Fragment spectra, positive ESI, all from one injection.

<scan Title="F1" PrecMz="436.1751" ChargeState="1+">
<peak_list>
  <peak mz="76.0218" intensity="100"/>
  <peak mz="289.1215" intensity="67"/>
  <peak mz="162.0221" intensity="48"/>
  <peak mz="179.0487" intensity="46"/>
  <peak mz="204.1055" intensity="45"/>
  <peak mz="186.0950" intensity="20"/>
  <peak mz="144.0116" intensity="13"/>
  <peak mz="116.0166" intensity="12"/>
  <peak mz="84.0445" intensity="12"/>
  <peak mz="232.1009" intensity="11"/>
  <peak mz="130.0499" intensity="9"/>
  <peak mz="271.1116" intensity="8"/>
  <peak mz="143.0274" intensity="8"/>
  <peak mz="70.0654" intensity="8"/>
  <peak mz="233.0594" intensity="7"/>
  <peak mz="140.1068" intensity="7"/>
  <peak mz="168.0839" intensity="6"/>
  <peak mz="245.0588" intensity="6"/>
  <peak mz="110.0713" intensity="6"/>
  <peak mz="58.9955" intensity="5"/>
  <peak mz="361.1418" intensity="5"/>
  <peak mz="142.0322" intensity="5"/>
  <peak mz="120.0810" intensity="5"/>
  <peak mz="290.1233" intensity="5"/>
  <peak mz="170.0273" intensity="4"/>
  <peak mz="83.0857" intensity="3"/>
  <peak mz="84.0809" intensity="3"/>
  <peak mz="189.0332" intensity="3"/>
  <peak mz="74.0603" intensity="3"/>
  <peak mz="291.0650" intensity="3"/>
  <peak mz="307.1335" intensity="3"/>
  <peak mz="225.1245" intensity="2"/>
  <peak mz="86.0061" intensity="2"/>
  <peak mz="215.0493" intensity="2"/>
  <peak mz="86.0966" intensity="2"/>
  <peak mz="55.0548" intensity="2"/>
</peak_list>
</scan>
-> C17H30N3O8S+; most likely C17H29N3O8S as [M+H]+. No structure assigned. Class: Carboxylic acids and derivatives. Observed at 2.9 min.
Assigned peaks: 289.1215 C12H21N2O4S+; 271.1116 C12H19N2O3S+; 245.0588 C9H13N2O4S+; 232.1009 C10H18NO3S+; 204.1055 C9H18NO2S+; 186.0950 C9H16NOS+; 170.0273 C7H8NO2S+; 168.0839 C9H14NS+; 162.0221 C5H8NO3S+; 144.0116 C5H6NO2S+; 143.0274 C5H7N2OS+; 142.0322 C6H8NOS+; 140.1068 C8H14NO+; 130.0499 C5H8NO3+; 120.0810 C8H10N+; 116.0166 C4H6NOS+; 110.0713 C5H8N3+; 84.0445 C4H6NO+; 76.0218 C2H6NS+; 70.0654 C4H8N+; 58.9955 C2H3S+
Ranked candidates for C17H29N3O8S [M+H]+: CCCC(O)C(CC=O)SCC(NC(=O)CCC(N)C(=O)O)C(=O)NCC(=O)O, p=30%; CCCCCC(O)C(=O)NC(CCC(=O)NC(CS)C(=O)NCC(=O)O)C(=O)O (in silico), p=3%; other, p=67%

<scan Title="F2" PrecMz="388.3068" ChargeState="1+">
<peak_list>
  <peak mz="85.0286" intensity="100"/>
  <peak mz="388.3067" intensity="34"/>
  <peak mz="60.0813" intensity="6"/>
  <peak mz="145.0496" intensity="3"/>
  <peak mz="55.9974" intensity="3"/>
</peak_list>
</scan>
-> The ion is C21H42NO5+. Class: Fatty Acyls. Observed at 5.2 min.
Assigned peaks: 388.3067 C21H42NO5+ precursor; 85.0286 C4H5O2+; 60.0813 C3H10N+

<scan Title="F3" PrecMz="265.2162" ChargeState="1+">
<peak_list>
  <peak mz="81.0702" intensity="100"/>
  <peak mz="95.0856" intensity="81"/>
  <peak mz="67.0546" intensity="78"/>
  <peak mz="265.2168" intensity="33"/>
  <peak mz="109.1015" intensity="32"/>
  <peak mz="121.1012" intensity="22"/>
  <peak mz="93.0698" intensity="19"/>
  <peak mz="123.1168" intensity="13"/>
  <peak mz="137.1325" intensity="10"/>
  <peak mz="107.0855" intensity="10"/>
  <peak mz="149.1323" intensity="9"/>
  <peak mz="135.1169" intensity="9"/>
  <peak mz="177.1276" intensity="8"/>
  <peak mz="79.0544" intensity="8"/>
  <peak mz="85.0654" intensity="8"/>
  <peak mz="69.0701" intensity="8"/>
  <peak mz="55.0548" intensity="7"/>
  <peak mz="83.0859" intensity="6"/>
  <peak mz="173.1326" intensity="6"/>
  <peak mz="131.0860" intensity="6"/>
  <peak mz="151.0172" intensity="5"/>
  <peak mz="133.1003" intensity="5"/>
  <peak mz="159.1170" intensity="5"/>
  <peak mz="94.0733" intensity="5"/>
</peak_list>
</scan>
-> The ion is C17H29O2+. Observed at 6.1 min.
Assigned peaks: 265.2168 C17H29O2+ precursor; 177.1276 C12H17O+ loss of C5H12O; 149.1323 C11H17+; 137.1325 C10H17+; 135.1169 C10H15+; 131.0860 C10H11+; 123.1168 C9H15+; 121.1012 C9H13+; 109.1015 C8H13+; 107.0855 C8H11+; 95.0856 C7H11+; 93.0698 C7H9+; 85.0654 C5H9O+; 83.0859 C6H11+; 81.0702 C6H9+; 79.0544 C6H7+; 69.0701 C5H9+; 67.0546 C5H7+; 55.0548 C4H7+

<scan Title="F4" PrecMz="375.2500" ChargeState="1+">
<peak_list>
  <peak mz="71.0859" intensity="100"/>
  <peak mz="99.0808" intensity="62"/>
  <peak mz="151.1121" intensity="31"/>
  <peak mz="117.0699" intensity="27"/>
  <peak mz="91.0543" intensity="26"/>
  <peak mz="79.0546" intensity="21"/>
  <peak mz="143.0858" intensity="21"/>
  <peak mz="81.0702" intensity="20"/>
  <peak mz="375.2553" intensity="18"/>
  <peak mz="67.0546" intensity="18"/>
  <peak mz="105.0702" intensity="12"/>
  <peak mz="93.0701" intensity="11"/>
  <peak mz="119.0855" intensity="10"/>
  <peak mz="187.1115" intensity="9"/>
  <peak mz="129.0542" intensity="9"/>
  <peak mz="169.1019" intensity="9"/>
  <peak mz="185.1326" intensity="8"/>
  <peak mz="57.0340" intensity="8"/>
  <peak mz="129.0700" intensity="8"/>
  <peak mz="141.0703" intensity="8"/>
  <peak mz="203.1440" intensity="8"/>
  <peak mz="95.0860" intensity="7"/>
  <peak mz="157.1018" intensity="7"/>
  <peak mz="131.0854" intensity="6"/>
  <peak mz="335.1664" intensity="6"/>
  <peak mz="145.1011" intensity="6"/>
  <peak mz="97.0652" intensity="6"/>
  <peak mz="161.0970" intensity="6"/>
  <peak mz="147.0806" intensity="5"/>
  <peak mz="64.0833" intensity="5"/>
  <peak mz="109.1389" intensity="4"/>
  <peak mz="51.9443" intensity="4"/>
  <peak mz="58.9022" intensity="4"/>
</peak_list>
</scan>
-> The ion is C21H36NaO4+. Another ion of the same compound would help confirm this. Observed at 6.1 min.
Assigned peaks: 375.2553 C21H36NaO4+ precursor; 203.1440 C14H19O+; 187.1115 C13H15O+; 185.1326 C14H17+; 169.1019 C13H13+; 161.0970 C11H13O+; 157.1018 C12H13+; 151.1121 C10H15O+; 147.0806 C10H11O+; 145.1011 C11H13+; 143.0858 C11H11+; 141.0703 C11H9+; 131.0854 C10H11+; 129.0700 C10H9+; 129.0542 C6H9O3+; 119.0855 C9H11+; 117.0699 C9H9+; 105.0702 C8H9+; 99.0808 C6H11O+; 97.0652 C6H9O+; 95.0860 C7H11+; 93.0701 C7H9+; 91.0543 C7H7+; 81.0702 C6H9+; 79.0546 C6H7+; 71.0859 C5H11+; 67.0546 C5H7+; 57.0340 C3H5O+

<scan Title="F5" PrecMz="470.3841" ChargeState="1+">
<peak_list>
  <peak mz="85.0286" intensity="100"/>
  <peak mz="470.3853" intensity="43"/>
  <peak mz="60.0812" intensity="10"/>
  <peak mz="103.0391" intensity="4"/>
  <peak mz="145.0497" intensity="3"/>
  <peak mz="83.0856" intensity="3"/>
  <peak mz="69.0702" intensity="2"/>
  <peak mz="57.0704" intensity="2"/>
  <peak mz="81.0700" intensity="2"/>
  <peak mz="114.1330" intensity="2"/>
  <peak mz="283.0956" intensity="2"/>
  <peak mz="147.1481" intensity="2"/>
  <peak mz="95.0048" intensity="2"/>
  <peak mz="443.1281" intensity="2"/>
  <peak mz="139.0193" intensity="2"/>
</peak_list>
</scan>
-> [M+H]+ of CAR 20:1;O, C27H51NO5 (rule-based lipid annotation). Only the carbons, unsaturation and extra oxygens of the chain are known. Observed at 6.6 min.
Assigned peaks: 470.3853 C27H52NO5+ precursor; 85.0286 C4H5O2+; 60.0812 C3H10N+

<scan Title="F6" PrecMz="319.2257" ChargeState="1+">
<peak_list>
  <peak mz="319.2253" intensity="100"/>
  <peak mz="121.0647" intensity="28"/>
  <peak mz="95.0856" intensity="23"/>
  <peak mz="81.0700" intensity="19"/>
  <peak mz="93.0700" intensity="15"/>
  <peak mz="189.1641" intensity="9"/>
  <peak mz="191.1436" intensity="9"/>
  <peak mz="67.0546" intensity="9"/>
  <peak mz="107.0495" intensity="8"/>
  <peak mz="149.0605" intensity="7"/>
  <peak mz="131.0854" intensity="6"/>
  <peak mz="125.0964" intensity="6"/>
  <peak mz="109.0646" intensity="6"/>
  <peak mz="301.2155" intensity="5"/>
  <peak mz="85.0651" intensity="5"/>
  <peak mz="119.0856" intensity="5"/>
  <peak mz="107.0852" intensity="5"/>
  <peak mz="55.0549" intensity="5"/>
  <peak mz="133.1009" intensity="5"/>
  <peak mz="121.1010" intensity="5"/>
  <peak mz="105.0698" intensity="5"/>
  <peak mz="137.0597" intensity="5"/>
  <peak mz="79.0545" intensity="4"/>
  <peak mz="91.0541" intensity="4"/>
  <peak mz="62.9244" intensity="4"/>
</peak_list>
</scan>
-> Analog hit: FA 18:4 | [M+H]+ | delta +42.0106 | +C2H2O. 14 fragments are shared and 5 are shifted. Ion C20H31O3+, neutral C20H30O3. The formula is firmer than the structure. Observed at 6.8 min.
Assigned peaks: 319.2253 C20H31O3+ precursor; 191.1436 C13H19O+; 137.0597 C8H9O2+; 133.1009 C10H13+; 131.0854 C10H11+; 125.0964 C8H13O+; 121.1010 C9H13+; 121.0647 C8H9O+; 119.0856 C9H11+; 109.0646 C7H9O+; 107.0852 C8H11+; 107.0495 C7H7O+; 105.0698 C8H9+; 95.0856 C7H11+; 93.0700 C7H9+; 91.0541 C7H7+; 85.0651 C5H9O+; 81.0700 C6H9+; 79.0545 C6H7+; 67.0546 C5H7+; 55.0549 C4H7+

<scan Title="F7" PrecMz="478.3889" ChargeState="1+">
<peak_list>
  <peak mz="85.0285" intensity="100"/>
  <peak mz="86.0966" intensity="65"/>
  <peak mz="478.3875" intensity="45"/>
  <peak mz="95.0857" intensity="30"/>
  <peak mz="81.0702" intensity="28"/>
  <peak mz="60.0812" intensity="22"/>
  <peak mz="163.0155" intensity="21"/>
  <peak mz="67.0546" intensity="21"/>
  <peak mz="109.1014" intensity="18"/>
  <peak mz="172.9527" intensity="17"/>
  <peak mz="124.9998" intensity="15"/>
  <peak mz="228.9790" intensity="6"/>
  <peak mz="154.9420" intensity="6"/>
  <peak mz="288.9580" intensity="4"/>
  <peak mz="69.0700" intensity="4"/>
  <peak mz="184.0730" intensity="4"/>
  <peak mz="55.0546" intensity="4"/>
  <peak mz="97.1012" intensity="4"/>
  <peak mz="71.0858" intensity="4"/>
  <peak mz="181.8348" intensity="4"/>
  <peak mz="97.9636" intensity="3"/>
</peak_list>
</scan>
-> The ion is C29H52NO4+. Class: Fatty Acyls. Observed at 7.1 min.
Assigned peaks: 478.3875 C29H52NO4+ precursor; 109.1014 C8H13+; 95.0857 C7H11+; 86.0966 C5H12N+; 85.0285 C4H5O2+; 81.0702 C6H9+; 69.0700 C5H9+; 67.0546 C5H7+; 60.0812 C3H10N+

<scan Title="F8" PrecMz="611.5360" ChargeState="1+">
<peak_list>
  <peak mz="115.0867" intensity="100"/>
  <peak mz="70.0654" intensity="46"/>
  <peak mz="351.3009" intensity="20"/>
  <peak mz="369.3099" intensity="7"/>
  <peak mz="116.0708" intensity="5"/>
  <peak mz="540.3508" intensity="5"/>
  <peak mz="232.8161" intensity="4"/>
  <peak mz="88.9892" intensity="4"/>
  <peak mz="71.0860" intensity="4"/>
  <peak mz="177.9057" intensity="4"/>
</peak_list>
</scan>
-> C36H71N2O5+; most likely C36H70N2O5 as [M+H]+. No structure assigned. Class: Carboxylic acids and derivatives. Observed at 7.9 min.
Assigned peaks: 351.3009 C21H39N2O2+; 116.0708 C5H10NO2+; 115.0867 C5H11N2O+; 71.0860 C5H11+; 70.0654 C4H8N+
Ranked candidates for C36H70N2O5 [M+H]+: CCCCCCCCCCCCCC(CC(=O)NC(CCCN)C(=O)O)OC(=O)CCCCCCCCCCCC(C)C (in silico), p=8%; CC(C)CCCCCCCCCCCC(=O)OC(CCCCCCCCCCC(C)C)CC(=O)NC(CCCN)C(=O)O (in silico), p=3%; other, p=89%

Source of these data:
Organism or sample type: Mus musculus
Acquired on: Q Exactive
Study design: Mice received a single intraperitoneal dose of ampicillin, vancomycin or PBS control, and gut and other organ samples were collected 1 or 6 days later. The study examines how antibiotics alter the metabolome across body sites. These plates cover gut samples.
Run details: extract: methanol-water (1:1); method: reverse phase C18, positive ESI, Q Exactive; material: colon
Study: ABX 3D Mouse Plates 1-16
